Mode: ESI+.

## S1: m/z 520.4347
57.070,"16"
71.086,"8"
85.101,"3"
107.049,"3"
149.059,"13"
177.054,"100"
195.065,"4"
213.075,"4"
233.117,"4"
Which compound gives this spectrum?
Ion C32H58NO4+, likely [M+NH4]+ of C32H54O4; structure open. Confidence 0.99. RT 603 s.
Assigned peaks: 177.054 C10H9O3+ | 149.059 C9H9O2+ | 71.086 C5H11+ | 57.070 C4H9+

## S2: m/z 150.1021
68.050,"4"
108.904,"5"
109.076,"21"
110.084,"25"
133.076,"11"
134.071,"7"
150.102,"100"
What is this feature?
The ion is C8H12N3+. Confidence 1.00. RT 688 s.
Assigned peaks: 150.102 C8H12N3+ precursor | 134.071 C7H8N3+ (loss of CH4) | 133.076 C8H9N2+ (loss of NH3) | 109.076 C6H9N2+ (loss of C2H3N) | 68.050 C4H6N+ (loss of C4H6N2)

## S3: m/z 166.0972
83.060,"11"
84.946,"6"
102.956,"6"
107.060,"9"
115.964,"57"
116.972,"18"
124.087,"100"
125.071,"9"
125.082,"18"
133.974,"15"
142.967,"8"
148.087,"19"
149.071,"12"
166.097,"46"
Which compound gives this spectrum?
Ion C8H12N3O+, likely [M+H]+ of C8H11N3O; structure open. Confidence 0.93. RT 560 s.
Assigned peaks: 166.097 C8H12N3O+ precursor | 149.071 C8H9N2O+ (loss of NH3) | 148.087 C8H10N3+ (loss of H2O) | 125.071 C6H9N2O+ (loss of C2H3N) | 124.087 C6H10N3+ (loss of C2H2O) | 107.060 C6H7N2+ (loss of C2H5NO) | 83.060 C4H7N2+ (loss of C4H5NO)

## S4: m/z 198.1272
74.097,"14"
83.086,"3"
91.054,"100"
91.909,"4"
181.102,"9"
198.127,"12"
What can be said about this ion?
The ion is C14H16N+. Class: Benzene and substituted derivatives. Confidence 1.00. RT 701 s.
Assigned peaks: 198.127 C14H16N+ precursor | 91.054 C7H7+

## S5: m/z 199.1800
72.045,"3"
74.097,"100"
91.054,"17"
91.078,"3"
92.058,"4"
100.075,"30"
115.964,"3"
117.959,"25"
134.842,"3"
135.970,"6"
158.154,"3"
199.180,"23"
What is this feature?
Ion C11H23N2O+, likely [M+H]+ of C11H22N2O; structure open. Class: Organic carbonic acids and derivatives. Confidence 0.95. RT 487 s.
Possible structures for C11H22N2O [M+H]+ (probability): 3-cyclohexyl-1,1-diethylurea, CCN(CC)C(=O)NC1CCCCC1: 0.38 | none of these: 0.62
Assigned peaks: 199.180 C11H23N2O+ precursor | 100.075 C5H10NO+ (loss of C6H13N) | 91.054 C7H7+ | 74.097 C4H12N+

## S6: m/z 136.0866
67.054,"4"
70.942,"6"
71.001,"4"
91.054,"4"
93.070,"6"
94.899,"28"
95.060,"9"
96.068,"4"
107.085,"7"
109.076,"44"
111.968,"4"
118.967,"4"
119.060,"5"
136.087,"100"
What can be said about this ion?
The ion is C7H10N3+. Confidence 1.00. RT 484 s.
Assigned peaks: 136.087 C7H10N3+ precursor | 119.060 C7H7N2+ (loss of NH3) | 109.076 C6H9N2+ (loss of HCN) | 95.060 C5H7N2+ (loss of C2H3N) | 67.054 C5H7+ (loss of C2H3N3)

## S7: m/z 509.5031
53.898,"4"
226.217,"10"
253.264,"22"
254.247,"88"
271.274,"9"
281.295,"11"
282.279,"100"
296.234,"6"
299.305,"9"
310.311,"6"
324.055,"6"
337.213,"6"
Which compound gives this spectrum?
Ion C32H65N2O2+, likely [M+H]+ of C32H64N2O2; structure open. Class: Fatty Acyls. Confidence 0.93. RT 618 s.
Possible structures for C32H64N2O2 [M+H]+ (probability): N-[2-(tetradecanoylamino)ethyl]hexadecanamide, CCCCCCCCCCCCCCCC(=O)NCCNC(=O)CCCCCCCCCCCCC: 0.50 | none of these: 0.50
Assigned peaks: 310.311 C20H40NO+ | 299.305 C18H39N2O+ | 282.279 C18H36NO+ | 281.295 C18H37N2+ | 271.274 C16H35N2O+ | 254.247 C16H32NO+ | 253.264 C16H33N2+ | 226.217 C14H28NO+

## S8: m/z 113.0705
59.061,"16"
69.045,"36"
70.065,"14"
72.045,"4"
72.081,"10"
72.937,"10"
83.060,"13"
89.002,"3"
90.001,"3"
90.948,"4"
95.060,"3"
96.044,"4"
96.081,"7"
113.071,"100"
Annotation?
Ion C5H9N2O+, likely [M+H]+ of C5H8N2O; structure open. Confidence 0.90. RT 704 s.
Possible structures for C5H8N2O [M+H]+ (probability): OCCn1ccnc1: 0.18 | none of these: 0.82
Assigned peaks: 113.071 C5H9N2O+ precursor | 96.044 C5H6NO+ (loss of NH3) | 95.060 C5H7N2+ (loss of H2O) | 83.060 C4H7N2+ (loss of CH2O) | 72.045 C3H6NO+ (loss of C2H3N) | 70.065 C4H8N+ (loss of HNCO) | 69.045 C3H5N2+ (loss of C2H4O) | 59.061 C2H7N2+ (loss of C3H2O)

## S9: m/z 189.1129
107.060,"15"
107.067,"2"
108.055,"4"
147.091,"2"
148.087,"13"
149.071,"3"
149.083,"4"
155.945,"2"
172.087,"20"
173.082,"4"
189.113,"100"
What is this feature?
The ion is C10H13N4+. Confidence 1.00. RT 703 s.
Assigned peaks: 189.113 C10H13N4+ precursor | 173.082 C9H9N4+ (loss of CH4) | 172.087 C10H10N3+ (loss of NH3) | 149.083 C7H9N4+ (loss of C3H4) | 148.087 C8H10N3+ (loss of C2H3N) | 147.091 C9H11N2+ (loss of CH2N2) | 108.055 C5H6N3+ (loss of C5H7N) | 107.060 C6H7N2+ (loss of C4H6N2)

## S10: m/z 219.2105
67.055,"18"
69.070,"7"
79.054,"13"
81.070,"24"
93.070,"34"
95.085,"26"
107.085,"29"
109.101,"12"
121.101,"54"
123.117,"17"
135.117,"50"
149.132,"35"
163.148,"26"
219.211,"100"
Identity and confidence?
The ion is C16H27+. Confidence 1.00. RT 462 s.
Assigned peaks: 219.211 C16H27+ precursor | 163.148 C12H19+ (loss of C4H8) | 149.132 C11H17+ (loss of C5H10) | 135.117 C10H15+ (loss of C6H12) | 123.117 C9H15+ (loss of C7H12) | 121.101 C9H13+ (loss of C7H14) | 109.101 C8H13+ | 107.085 C8H11+ | 95.085 C7H11+ | 93.070 C7H9+ | 81.070 C6H9+ | 79.054 C6H7+ | 69.070 C5H9+ | 67.055 C5H7+

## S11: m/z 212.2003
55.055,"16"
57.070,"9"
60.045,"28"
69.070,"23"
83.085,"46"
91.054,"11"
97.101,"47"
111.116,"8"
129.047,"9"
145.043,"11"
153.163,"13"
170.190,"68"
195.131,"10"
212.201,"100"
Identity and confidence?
The ion is C13H26NO+. Confidence 1.00. RT 705 s.
Assigned peaks: 212.201 C13H26NO+ precursor | 170.190 C11H24N+ (loss of C2H2O) | 153.163 C11H21+ (loss of C2H5NO) | 111.116 C8H15+ | 97.101 C7H13+ | 91.054 C7H7+ | 83.085 C6H11+ | 69.070 C5H9+ | 60.045 C2H6NO+ | 57.070 C4H9+ | 55.055 C4H7+

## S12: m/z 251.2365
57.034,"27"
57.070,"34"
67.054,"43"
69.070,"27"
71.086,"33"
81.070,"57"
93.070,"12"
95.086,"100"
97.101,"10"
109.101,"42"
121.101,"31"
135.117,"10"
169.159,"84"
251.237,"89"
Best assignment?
The ion is C17H31O+. Class: Organooxygen compounds. Confidence 1.00. RT 470 s.
Assigned peaks: 251.237 C17H31O+ precursor | 169.159 C11H21O+ (loss of C6H10) | 135.117 C10H15+ | 121.101 C9H13+ | 109.101 C8H13+ | 97.101 C7H13+ | 95.086 C7H11+ | 93.070 C7H9+ | 81.070 C6H9+ | 71.086 C5H11+ | 69.070 C5H9+ | 67.054 C5H7+ | 57.070 C4H9+ | 57.034 C3H5O+

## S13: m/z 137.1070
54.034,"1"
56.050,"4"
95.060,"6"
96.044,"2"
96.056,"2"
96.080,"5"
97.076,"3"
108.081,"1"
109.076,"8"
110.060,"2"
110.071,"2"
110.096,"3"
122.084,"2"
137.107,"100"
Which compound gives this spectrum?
The ion is C8H13N2+. Confidence 0.98. RT 703 s.
Assigned peaks: 137.107 C8H13N2+ precursor | 122.084 C7H10N2+• | 110.096 C7H12N+ (loss of HCN) | 109.076 C6H9N2+ (loss of C2H4) | 108.081 C7H10N+ (loss of CH3N) | 97.076 C5H9N2+ (loss of C3H4) | 96.080 C6H10N+ (loss of C2H3N) | 95.060 C5H7N2+ (loss of C3H6) | 56.050 C3H6N+ (loss of C5H7N) | 54.034 C3H4N+ (loss of C5H9N)

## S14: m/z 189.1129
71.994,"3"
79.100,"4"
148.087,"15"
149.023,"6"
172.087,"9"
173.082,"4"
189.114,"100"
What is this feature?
The ion is C10H13N4+. Confidence 0.99. RT 548 s.
Assigned peaks: 189.114 C10H13N4+ precursor | 173.082 C9H9N4+ (loss of CH4) | 172.087 C10H10N3+ (loss of NH3) | 148.087 C8H10N3+ (loss of C2H3N)

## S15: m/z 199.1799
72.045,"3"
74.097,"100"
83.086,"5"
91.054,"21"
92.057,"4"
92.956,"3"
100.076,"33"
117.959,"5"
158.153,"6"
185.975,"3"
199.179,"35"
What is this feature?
Ion C11H23N2O+, likely [M+H]+ of C11H22N2O; structure open. Class: Organic carbonic acids and derivatives. Confidence 0.93. RT 521 s.
Possible structures for C11H22N2O [M+H]+ (probability): 3-cyclohexyl-1,1-diethylurea, CCN(CC)C(=O)NC1CCCCC1: 0.20 | none of these: 0.80
Assigned peaks: 199.179 C11H23N2O+ precursor | 158.153 C9H20NO+ (loss of C2H3N) | 100.076 C5H10NO+ (loss of C6H13N) | 91.054 C7H7+ | 83.086 C6H11+ | 74.097 C4H12N+

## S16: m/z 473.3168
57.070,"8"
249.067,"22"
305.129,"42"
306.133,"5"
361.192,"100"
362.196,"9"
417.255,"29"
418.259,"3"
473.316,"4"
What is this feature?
Ion C29H46O3P+, likely [M+H]+ of C29H45O3P; structure open. Class: Benzene and substituted derivatives. Confidence 0.94. RT 543 s.
Possible structures for C29H45O3P [M+H]+ (probability): CC(C)(C)c1ccc(OP(C)(=O)Oc2ccc(C(C)(C)C)cc2C(C)(C)C)c(C(C)(C)C)c1: 0.25 | bis(2,4-ditert-butylphenyl) methyl phosphite, COP(Oc1ccc(C(C)(C)C)cc1C(C)(C)C)Oc1ccc(C(C)(C)C)cc1C(C)(C)C: 0.14 | Cc1cc(C(C)(C)C)c(OP(O)Oc2ccc(C(C)(C)C)cc2C(C)(C)C)c(C(C)(C)C)c1: 0.11 | none of these: 0.50
Assigned peaks: 473.316 C29H46O3P+ precursor | 417.255 C25H38O3P+ (loss of C4H8) | 361.192 C21H30O3P+ | 305.129 C17H22O3P+ | 249.067 C13H14O3P+ | 57.070 C4H9+

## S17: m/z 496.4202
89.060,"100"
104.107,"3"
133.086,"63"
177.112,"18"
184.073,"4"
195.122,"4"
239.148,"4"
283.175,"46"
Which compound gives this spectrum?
Ion C26H58NO7+, likely [M+NH4]+ of C26H54O7; structure open. Confidence 0.92. RT 468 s.
Possible structures for C26H54O7 [M+NH4]+ (probability): 3,6,9,12,15,18-Hexaoxadotriacontan-1-ol, CCCCCCCCCCCCCCOCCOCCOCCOCCOCCOCCO: 0.30 | CCCCCCCCCCCCC(C)OCCOCCOCCOCCOCCOCCO (in silico): 0.07 | none of these: 0.63
Assigned peaks: 283.175 C12H27O7+ | 195.122 C8H19O5+

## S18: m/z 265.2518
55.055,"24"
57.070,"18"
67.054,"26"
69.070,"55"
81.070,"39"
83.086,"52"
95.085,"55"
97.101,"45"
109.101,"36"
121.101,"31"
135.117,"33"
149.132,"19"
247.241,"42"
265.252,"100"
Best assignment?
The ion is C18H33O+. Class: Fatty Acyls. Confidence 1.00. RT 502 s.
Assigned peaks: 265.252 C18H33O+ precursor | 247.241 C18H31+ (loss of H2O) | 149.132 C11H17+ | 135.117 C10H15+ | 121.101 C9H13+ | 109.101 C8H13+ | 97.101 C7H13+ | 95.085 C7H11+ | 83.086 C6H11+ | 81.070 C6H9+ | 69.070 C5H9+ | 67.054 C5H7+ | 57.070 C4H9+ | 55.055 C4H7+

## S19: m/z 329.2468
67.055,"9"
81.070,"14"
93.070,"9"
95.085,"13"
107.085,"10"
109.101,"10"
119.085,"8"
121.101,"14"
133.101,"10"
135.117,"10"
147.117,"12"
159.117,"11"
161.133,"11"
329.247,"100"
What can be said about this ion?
The ion is C22H33O2+. Class: Fatty Acyls. Confidence 1.00. RT 465 s.
Assigned peaks: 329.247 C22H33O2+ precursor | 161.133 C12H17+ | 159.117 C12H15+ | 147.117 C11H15+ | 135.117 C10H15+ | 133.101 C10H13+ | 121.101 C9H13+ | 119.085 C9H11+ | 109.101 C8H13+ | 107.085 C8H11+ | 95.085 C7H11+ | 93.070 C7H9+ | 81.070 C6H9+ | 67.055 C5H7+

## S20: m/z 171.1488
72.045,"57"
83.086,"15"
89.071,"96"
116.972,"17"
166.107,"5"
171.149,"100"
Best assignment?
Ion C9H19N2O+, likely [M+H]+ of C9H18N2O; structure open. Confidence 0.93. RT 684 s.
Possible structures for C9H18N2O [M+H]+ (probability): 3-Cyclohexyl-1,1-dimethylurea, CN(C)C(=O)NC1CCCCC1: 0.28 | 3-(cyclohexylamino)propanamide, NC(=O)CCNC1CCCCC1: 0.03 | none of these: 0.69
Assigned peaks: 171.149 C9H19N2O+ precursor | 89.071 C3H9N2O+ (loss of C6H10) | 83.086 C6H11+ (loss of C3H8N2O) | 72.045 C3H6NO+ (loss of C6H13N)

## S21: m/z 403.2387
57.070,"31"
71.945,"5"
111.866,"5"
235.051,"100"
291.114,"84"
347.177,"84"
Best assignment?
Ion C24H36O3P+, likely [M+H]+ of C24H35O3P; structure open. Class: Benzene and substituted derivatives. Confidence 0.97. RT 549 s.
Possible structures for C24H35O3P [M+H]+ (probability): CC(C)(C)c1ccc(OP(O)Oc2ccc(C(C)(C)C)cc2C(C)(C)C)cc1: 0.12 | CC(C)(C)c1ccc(OP(O)Oc2ccccc2C(C)(C)C)c(C(C)(C)C)c1: 0.09 | CCCCOP(Oc1ccc(C(C)(C)C)cc1)Oc1ccc(C(C)(C)C)cc1 (in silico): 0.04 | none of these: 0.75
Assigned peaks: 347.177 C20H28O3P+ (loss of C4H8) | 291.114 C16H20O3P+ | 235.051 C12H12O3P+ | 57.070 C4H9+

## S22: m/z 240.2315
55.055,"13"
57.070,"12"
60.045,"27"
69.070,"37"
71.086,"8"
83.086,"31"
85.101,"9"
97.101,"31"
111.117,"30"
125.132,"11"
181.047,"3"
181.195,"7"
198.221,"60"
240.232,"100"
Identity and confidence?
The ion is C15H30NO+. Confidence 1.00. RT 707 s.
Assigned peaks: 240.232 C15H30NO+ precursor | 198.221 C13H28N+ (loss of C2H2O) | 181.195 C13H25+ (loss of C2H5NO) | 125.132 C9H17+ | 111.117 C8H15+ | 97.101 C7H13+ | 85.101 C6H13+ | 83.086 C6H11+ | 71.086 C5H11+ | 69.070 C5H9+ | 60.045 C2H6NO+ | 57.070 C4H9+ | 55.055 C4H7+

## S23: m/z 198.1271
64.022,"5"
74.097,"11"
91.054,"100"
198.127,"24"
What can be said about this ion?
The ion is C14H16N+. Confidence 1.00. RT 670 s.
Assigned peaks: 198.127 C14H16N+ precursor | 91.054 C7H7+

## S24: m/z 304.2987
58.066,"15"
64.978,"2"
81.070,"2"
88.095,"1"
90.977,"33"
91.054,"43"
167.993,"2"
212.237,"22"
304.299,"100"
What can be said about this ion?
[M]+ of C21H38N: Benzododecinium, CCCCCCCCCCCC[N+](C)(C)Cc1ccccc1, or an isomer much like it. Class: Benzene and substituted derivatives. Confidence 0.92. RT 708 s.
Possible structures for C21H38N [M]+ (probability): Benzododecinium, CCCCCCCCCCCC[N+](C)(C)Cc1ccccc1: 0.46 | none of these: 0.54
Assigned peaks: 304.299 C21H38N+ precursor | 212.237 C14H30N+ (loss of C7H8) | 91.054 C7H7+ | 58.066 C3H8N+

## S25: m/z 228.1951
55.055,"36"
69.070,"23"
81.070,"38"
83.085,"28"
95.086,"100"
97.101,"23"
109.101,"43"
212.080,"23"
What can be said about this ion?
The ion is C13H26NO2+. Confidence 1.00. RT 496 s.
Assigned peaks: 109.101 C8H13+ | 97.101 C7H13+ | 95.086 C7H11+ | 83.085 C6H11+ | 81.070 C6H9+ | 69.070 C5H9+ | 55.055 C4H7+

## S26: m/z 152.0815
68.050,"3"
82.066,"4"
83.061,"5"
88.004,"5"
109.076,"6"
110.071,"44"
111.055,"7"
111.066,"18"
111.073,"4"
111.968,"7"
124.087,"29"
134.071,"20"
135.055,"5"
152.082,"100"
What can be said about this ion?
The ion is C7H10N3O+. Confidence 1.00. RT 550 s.
Assigned peaks: 152.082 C7H10N3O+ precursor | 135.055 C7H7N2O+ (loss of NH3) | 134.071 C7H8N3+ (loss of H2O) | 124.087 C6H10N3+ (loss of CO) | 111.055 C5H7N2O+ (loss of C2H3N) | 110.071 C5H8N3+ (loss of C2H2O) | 109.076 C6H9N2+ (loss of HNCO) | 83.061 C4H7N2+ (loss of C3H3NO) | 82.066 C5H8N+ (loss of C2H2N2O) | 68.050 C4H6N+ (loss of C3H4N2O)

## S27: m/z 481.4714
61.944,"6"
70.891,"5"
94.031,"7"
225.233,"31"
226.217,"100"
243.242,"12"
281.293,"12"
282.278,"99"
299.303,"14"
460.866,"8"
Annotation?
Ion C30H61N2O2+, likely [M+H]+ of C30H60N2O2; structure open. Confidence 0.95. RT 581 s.
Possible structures for C30H60N2O2 [M+H]+ (probability): CCCCCCCCCCCCCCCC(=O)NCCNC(=O)CCCCCCCCCCC (in silico): 0.18 | none of these: 0.82
Assigned peaks: 282.278 C18H36NO+ | 243.242 C14H31N2O+ | 226.217 C14H28NO+ | 225.233 C14H29N2+

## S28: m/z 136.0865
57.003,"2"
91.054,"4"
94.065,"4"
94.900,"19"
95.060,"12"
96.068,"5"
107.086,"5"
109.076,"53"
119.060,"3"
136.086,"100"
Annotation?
The ion is C7H10N3+. Confidence 1.00. RT 517 s.
Assigned peaks: 136.086 C7H10N3+ precursor | 119.060 C7H7N2+ (loss of NH3) | 109.076 C6H9N2+ (loss of HCN) | 95.060 C5H7N2+ (loss of C2H3N) | 94.065 C6H8N+ (loss of CH2N2)

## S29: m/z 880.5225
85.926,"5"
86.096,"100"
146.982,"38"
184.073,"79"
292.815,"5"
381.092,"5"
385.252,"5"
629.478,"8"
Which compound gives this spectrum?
No confident match or formula. RT 502 s.

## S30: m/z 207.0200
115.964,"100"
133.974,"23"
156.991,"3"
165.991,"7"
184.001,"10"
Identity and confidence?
Unknown. RT 642 s.

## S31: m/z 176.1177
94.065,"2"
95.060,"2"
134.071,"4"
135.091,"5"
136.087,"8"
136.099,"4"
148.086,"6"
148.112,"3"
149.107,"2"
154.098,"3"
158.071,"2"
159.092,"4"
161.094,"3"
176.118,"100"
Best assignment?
The ion is C10H14N3+. Confidence 0.99. RT 706 s.
Assigned peaks: 176.118 C10H14N3+ precursor | 161.094 C9H11N3+• | 159.092 C10H11N2+ (loss of NH3) | 149.107 C9H13N2+ (loss of HCN) | 148.086 C8H10N3+ (loss of C2H4) | 136.099 C8H12N2+• | 136.087 C7H10N3+ (loss of C3H4) | 135.091 C8H11N2+ (loss of C2H3N) | 134.071 C7H8N3+ (loss of C3H6) | 95.060 C5H7N2+ (loss of C5H7N) | 94.065 C6H8N+ (loss of C4H6N2)

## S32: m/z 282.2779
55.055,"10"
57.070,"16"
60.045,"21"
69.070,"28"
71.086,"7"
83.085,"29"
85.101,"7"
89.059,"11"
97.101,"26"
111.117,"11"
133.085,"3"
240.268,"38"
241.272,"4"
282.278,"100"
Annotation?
The ion is C18H36NO+. Confidence 1.00. RT 705 s.
Possible structures (probability): N-[(E)-hexadec-2-enyl]acetamide, CCCCCCCCCCCCCC=CCNC(C)=O as [M+H]+: 0.44 | N-[(2S,3R)-3-hydroxyhexadecan-2-yl]acetamide, CCCCCCCCCCCCCC(O)C(C)NC(C)=O as [M+H-H2O]+: 0.08 | none of these: 0.48
Assigned peaks: 282.278 C18H36NO+ precursor | 240.268 C16H34N+ (loss of C2H2O) | 111.117 C8H15+ | 97.101 C7H13+ | 85.101 C6H13+ | 83.085 C6H11+ | 71.086 C5H11+ | 69.070 C5H9+ | 60.045 C2H6NO+ | 57.070 C4H9+ | 55.055 C4H7+

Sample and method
Source: Mus musculus
MS platform: Q Exactive
Preparation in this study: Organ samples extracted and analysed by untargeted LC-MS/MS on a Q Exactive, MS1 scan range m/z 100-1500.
Sample metadata: sex: female; material: liver
Title: ABX 3D Mouse Plates 22-28
